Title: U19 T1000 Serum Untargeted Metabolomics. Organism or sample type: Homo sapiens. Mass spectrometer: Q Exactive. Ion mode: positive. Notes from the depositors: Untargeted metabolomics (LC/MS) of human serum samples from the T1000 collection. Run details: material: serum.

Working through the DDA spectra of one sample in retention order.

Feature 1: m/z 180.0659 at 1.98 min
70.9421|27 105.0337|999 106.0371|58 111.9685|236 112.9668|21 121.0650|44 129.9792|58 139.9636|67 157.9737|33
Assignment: Peaks explained: 121.0650 C8H9O+, 105.0337 C7H5O+. Ion formula C9H10NO3+; adduct and structure open. Class: Benzene and substituted derivatives. Estimated probability 1.00.

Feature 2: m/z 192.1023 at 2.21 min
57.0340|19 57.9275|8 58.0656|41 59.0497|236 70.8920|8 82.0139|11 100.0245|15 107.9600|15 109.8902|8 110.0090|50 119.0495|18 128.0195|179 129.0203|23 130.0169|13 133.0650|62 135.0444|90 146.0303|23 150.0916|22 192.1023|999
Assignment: Ion formula C11H14NO2+; adduct and structure open. Another ion of the same compound would help confirm this. Estimated probability 0.95.

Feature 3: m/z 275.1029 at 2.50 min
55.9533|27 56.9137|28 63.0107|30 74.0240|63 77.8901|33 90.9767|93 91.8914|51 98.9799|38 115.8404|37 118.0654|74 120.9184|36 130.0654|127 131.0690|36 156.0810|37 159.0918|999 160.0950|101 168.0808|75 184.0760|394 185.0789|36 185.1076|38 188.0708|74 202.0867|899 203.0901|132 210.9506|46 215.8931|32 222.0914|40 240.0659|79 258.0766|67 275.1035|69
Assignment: Main product ions: 202.0867 C12H12NO2+, 184.0760 C12H10NO+, 159.0918 C10H11N2+. Formula only (level 4): C14H14N2O4, [M+H]+.

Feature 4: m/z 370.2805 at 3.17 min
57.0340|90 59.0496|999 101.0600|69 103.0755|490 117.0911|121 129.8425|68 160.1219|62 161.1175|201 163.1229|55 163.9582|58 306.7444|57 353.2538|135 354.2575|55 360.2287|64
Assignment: Fragments: 103.0755 C5H11O2+, 59.0496 C3H7O+. Likely formula C17H36O7 ([M+NH4]+, ion C17H40NO7+). Class: Organooxygen compounds. Estimated probability 0.97.
Candidates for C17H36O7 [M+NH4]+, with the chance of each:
CC(O)COC(C)COC(C)COC(C)COC(C)COCCO (in silico) 10%
CC(CO)OCC(C)OCC(C)OCC(C)OCC(C)OCCO (in silico) 3%
none of these 87%

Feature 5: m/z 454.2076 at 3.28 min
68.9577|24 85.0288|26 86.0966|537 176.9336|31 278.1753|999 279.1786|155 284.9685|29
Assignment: Likely formula C22H31NO9 ([M+H]+, ion C22H32NO9+). Class: Organooxygen compounds. Estimated probability 0.97.
Candidates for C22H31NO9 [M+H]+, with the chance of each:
O=C(O)C1OC(Oc2cc(CCCCC(=O)N3CCCCC3)ccc2O)C(O)C(O)C1O (in silico) 12%
O=C(O)C1OC(Oc2ccc(CCCCC(=O)N3CCCCC3)cc2O)C(O)C(O)C1O (in silico) 10%
none of these 78%

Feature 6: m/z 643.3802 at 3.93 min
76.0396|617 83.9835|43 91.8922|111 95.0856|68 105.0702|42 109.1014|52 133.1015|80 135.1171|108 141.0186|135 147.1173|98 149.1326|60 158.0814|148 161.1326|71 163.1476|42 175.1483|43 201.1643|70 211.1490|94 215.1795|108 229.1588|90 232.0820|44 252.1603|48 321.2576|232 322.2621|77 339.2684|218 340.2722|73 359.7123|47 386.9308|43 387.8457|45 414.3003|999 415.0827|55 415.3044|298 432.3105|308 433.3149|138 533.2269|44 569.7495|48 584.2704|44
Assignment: Fragments: 432.3105 C26H42NO4+, 414.3003 C26H40NO3+, 339.2684 C24H35O+, 321.2576 C24H33+, 158.0814 C7H12NO3+, 76.0396 C2H6NO2+. Likely formula C32H51NO11 ([M+NH4]+, ion C32H55N2O11+). Class: Steroids and steroid derivatives. Estimated probability 0.92.
Candidates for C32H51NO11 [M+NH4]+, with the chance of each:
Glycochenodeoxycholic acid 3-glucuronide, CC(CCC(=O)NCC(=O)O)C1CCC2C3C(O)CC4CC(OC5OC(C(=O)O)C(O)C(O)C5O)CCC4(C)C3CCC12C 30%
none of these 70%

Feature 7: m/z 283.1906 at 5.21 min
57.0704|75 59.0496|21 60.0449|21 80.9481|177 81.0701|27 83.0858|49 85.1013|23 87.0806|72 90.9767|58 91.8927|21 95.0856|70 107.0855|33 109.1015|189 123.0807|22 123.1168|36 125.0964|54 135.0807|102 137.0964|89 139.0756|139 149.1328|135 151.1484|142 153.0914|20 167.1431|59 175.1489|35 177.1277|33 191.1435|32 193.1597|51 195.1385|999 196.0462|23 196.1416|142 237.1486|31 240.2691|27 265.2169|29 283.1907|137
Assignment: Fragments: 195.1385 C12H19O2+, 151.1484 C11H19+, 109.1015 C8H13+. Likely formula C16H26O4 ([M+H]+, ion C16H27O4+). Estimated probability 0.93.

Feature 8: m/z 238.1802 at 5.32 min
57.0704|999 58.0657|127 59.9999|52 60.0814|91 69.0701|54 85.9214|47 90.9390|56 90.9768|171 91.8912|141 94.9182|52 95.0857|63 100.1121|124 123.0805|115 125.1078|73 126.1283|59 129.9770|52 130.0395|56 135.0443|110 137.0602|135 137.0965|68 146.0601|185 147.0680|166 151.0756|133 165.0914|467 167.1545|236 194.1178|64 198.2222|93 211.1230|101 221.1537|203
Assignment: Peaks explained: 221.1537 C14H21O2+, 165.0914 C10H13O2+, 137.0602 C8H9O2+, 57.0704 C4H9+. Ion formula C14H24NO2+; adduct and structure open. Estimated probability 1.00.

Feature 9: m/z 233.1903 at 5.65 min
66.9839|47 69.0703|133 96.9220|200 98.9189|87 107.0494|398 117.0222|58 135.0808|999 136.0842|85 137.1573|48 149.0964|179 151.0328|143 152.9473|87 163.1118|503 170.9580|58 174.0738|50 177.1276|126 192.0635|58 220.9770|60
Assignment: Ion formula C16H25O+; adduct and structure open. Estimated probability 0.99.

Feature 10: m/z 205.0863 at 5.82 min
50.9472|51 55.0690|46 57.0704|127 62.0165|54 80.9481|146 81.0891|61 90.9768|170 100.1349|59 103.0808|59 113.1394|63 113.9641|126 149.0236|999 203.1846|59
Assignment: Assigned ions: 149.0236 C8H5O3+, 57.0704 C4H9+. Ion formula C12H13O3+; adduct and structure open. Estimated probability 0.93.
Candidates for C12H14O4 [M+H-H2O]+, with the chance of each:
Diethyl phthalate, CCOC(=O)c1ccccc1C(=O)OCC 29%
Monobutyl phthalate, CCCCOC(=O)c1ccccc1C(=O)O 6%
none of these 65%
